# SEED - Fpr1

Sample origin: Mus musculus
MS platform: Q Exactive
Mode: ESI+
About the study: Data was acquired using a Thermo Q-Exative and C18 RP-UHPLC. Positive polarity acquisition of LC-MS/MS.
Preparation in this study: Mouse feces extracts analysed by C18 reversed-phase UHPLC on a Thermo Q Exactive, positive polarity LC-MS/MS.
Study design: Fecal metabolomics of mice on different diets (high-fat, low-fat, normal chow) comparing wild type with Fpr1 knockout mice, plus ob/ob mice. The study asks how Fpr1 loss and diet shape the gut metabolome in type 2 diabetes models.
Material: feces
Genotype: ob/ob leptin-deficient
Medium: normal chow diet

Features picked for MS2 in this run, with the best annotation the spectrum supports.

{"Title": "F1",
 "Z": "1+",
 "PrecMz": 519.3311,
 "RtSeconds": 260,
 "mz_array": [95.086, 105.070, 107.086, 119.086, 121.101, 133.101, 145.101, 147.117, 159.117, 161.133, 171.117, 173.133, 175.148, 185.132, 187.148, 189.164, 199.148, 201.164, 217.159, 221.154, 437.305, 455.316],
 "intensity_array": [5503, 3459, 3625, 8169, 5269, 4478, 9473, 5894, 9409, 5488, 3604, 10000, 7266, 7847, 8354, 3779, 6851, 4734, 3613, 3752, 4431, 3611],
 "ann": ["C7H11+", "C8H9+", "C8H11+", "C9H11+", "C9H13+", "C10H13+", "C11H13+", "C11H15+", "C12H15+", "C12H17+", "C13H15+", "C13H17+", "C13H19+", "C14H17+", "C14H19+", "C14H21+", "C15H19+", "C15H21+", "C15H21O+", "C14H21O2+", "C29H41O3+", "C29H43O4+"]}
-> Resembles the [M+H]+ spectrum of ilexgeninA (CC1CCC2(C(=O)O)CCC3(C)C(=CCC4C5(C)CCC(O)C(C)(C(=O)O)C5CCC43C)C2C1(C)O, m/z 503.3367); the precursor differs by +O. (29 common, 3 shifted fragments) That gives C30H46O7 ([M+H]+). The formula is firmer than the structure.

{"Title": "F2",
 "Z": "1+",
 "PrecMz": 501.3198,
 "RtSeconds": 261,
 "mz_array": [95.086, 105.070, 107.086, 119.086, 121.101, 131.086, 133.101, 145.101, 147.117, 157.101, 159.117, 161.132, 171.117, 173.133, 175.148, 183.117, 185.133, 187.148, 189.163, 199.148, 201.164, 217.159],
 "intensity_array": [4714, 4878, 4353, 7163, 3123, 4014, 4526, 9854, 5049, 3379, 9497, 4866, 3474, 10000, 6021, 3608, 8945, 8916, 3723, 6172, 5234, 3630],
 "ann": ["", "C8H9+", "C8H11+", "C9H11+", "C9H13+", "C10H11+", "C10H13+", "C11H13+", "C11H15+", "C12H13+", "C12H15+", "C12H17+", "C13H15+", "C13H17+", "C13H19+", "C14H15+", "C14H17+", "C14H19+", "C14H21+", "C15H19+", "C15H21+", "C15H21O+"]}
-> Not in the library, but it fragments like Bridgesigenin A (CC1(CO)CC2C3=CCC4C5(C)CCC(O)C(C)(C)C5CCC4(C)C3(C)C3CC2(CC1O)C(=O)O3) offset by +13.9793 = +O -H2. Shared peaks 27, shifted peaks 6. Likely C30H44O6, observed as [M+H]+. The link is tentative.

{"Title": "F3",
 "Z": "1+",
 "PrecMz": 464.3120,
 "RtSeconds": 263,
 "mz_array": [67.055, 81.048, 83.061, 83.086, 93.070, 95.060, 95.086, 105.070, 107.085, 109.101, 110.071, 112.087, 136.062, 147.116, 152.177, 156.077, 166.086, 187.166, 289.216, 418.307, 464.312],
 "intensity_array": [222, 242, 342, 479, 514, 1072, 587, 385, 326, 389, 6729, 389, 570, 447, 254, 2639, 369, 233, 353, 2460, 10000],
 "ann": ["C5H7+", "", "C4H7N2+", "C6H11+", "", "C5H7N2+", "C7H11+", "C8H9+", "", "", "C5H8N3+", "", "", "", "", "C6H10N3O2+", "C9H12NO2+", "", "", "C24H40N3O3+", "C25H42N3O5+ (precursor)"]}
-> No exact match. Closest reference: FA 18:1 amide of histidine ([M+H]+ 420.3221), shifted by +43.9898 (+CO2). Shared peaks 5, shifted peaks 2. Formula C25H41N3O5, [M+H]+. The link is tentative.

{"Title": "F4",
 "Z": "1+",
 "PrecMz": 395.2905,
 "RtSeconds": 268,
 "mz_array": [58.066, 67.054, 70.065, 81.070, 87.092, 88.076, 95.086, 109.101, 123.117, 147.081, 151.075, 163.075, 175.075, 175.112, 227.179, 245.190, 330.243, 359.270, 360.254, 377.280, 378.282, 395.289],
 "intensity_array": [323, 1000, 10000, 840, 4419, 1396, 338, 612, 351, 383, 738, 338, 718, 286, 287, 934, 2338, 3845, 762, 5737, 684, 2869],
 "ann": ["", "C5H7+", "C4H8N+", "C6H9+", "C4H11N2+", "C4H10NO+", "", "C8H13+", "", "", "C9H11O2+", "", "C11H11O2+", "", "", "C17H25O+", "C21H32NO2+", "C22H35N2O2+", "C22H34NO3+", "C22H37N2O3+", "", "C22H39N2O4+ (precursor)"]}
-> Likely formula C22H38N2O4 ([M+H]+, ion C22H39N2O4+).

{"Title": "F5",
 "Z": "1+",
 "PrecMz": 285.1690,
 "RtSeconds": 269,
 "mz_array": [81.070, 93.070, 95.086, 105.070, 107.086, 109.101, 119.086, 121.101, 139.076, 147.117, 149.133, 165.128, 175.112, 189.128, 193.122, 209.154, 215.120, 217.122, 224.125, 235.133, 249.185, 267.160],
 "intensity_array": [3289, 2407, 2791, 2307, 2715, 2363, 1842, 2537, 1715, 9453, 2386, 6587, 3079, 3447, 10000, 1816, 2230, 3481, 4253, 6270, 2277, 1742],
 "ann": ["C6H9+", "C7H9+", "C7H11+", "C8H9+", "C8H11+", "C8H13+", "C9H11+", "C9H13+", "C8H11O2+", "C11H15+", "C11H17+", "C11H17O+", "C12H15O+", "C13H17O+", "C12H17O2+", "C13H21O2+", "", "C14H17O2+", "", "C14H19O3+", "", "C15H23O4+"]}
-> The ion is C15H25O5+.

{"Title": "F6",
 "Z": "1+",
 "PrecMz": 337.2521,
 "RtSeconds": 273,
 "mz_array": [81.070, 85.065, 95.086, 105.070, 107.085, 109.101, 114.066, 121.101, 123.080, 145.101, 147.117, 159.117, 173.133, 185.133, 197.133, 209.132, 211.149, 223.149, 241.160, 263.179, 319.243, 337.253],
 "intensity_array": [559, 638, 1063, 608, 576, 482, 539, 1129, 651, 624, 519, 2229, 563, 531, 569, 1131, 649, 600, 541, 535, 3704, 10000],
 "ann": ["C6H9+", "C5H9O+", "C7H11+", "C8H9+", "C8H11+", "C8H13+", "", "C9H13+", "C8H11O+", "C11H13+", "C11H15+", "C12H15+", "C13H17+", "C14H17+", "C15H17+", "C16H17+", "C16H19+", "C17H19+", "", "C20H23+", "C24H31+", "C24H33O+ (precursor)"]}
-> The ion is C24H33O+.

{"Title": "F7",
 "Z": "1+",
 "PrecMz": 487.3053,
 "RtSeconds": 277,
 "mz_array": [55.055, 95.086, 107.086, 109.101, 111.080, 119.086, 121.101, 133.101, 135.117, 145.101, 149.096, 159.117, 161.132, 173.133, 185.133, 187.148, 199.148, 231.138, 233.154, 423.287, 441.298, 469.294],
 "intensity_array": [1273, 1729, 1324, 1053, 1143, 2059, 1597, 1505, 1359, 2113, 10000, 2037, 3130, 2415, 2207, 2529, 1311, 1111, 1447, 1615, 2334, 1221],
 "ann": ["C4H7+", "C7H11+", "C8H11+", "C8H13+", "C7H11O+", "C9H11+", "C9H13+", "C10H13+", "C10H15+", "C11H13+", "C10H13O+", "C12H15+", "C12H17+", "C13H17+", "C14H17+", "C14H19+", "C15H19+", "C15H19O2+", "C15H21O2+", "", "C28H41O4+", "C29H41O5+"]}
-> The ion is C29H43O6+.

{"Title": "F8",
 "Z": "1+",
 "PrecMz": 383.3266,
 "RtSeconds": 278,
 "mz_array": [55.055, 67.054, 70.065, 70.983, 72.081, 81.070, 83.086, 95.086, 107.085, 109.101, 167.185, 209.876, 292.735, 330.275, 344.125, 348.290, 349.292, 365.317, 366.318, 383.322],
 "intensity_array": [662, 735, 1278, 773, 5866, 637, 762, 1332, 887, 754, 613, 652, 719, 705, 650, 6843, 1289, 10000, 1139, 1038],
 "ann": ["C4H7+", "C5H7+", "C4H8N+", "", "C4H10N+", "C6H9+", "C6H11+", "C7H11+", "C8H11+", "C8H13+", "", "", "", "", "", "C22H38NO2+", "", "C22H41N2O2+", "", "C22H43N2O3+ (precursor)"]}
-> Likely formula C22H42N2O3 ([M+H]+, ion C22H43N2O3+).
